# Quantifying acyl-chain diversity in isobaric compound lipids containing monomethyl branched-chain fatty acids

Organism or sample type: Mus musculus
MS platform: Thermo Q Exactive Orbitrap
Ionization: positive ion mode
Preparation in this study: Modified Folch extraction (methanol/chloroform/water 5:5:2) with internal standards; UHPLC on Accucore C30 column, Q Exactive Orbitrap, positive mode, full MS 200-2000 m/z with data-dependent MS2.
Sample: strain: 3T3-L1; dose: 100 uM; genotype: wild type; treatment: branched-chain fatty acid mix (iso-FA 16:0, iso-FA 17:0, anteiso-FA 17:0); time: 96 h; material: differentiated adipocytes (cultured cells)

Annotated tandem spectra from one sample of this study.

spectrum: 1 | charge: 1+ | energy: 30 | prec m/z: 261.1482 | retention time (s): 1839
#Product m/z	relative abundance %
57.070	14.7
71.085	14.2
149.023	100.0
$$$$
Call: Composition C16H21O3+; not identified further. Class: Benzene and substituted derivatives. Estimated probability 1.00.
Peak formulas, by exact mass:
  149.023 C8H5O3+
  71.085 C5H11+
  57.070 C4H9+

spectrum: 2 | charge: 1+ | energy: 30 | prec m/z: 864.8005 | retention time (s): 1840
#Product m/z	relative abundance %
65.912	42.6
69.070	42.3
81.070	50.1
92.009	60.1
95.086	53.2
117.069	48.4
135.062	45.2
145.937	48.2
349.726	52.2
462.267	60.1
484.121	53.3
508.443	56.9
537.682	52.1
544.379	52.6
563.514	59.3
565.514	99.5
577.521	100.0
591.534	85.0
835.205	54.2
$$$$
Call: triacylglycerol; TG 51:1; C54H102O6; [M+NH4]+. Only the total of carbons and double bonds is known.
Peak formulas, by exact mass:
  591.534 C38H71O4+
  117.069 C9H9+
  95.086 C7H11+
  81.070 C6H9+
  69.070 C5H9+

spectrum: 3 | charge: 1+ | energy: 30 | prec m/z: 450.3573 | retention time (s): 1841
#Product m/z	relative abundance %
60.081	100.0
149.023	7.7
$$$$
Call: Composition C27H48NO4+; not identified further. Estimated probability 0.97.
Peak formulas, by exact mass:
  149.023 C8H5O3+
  60.081 C3H10N+
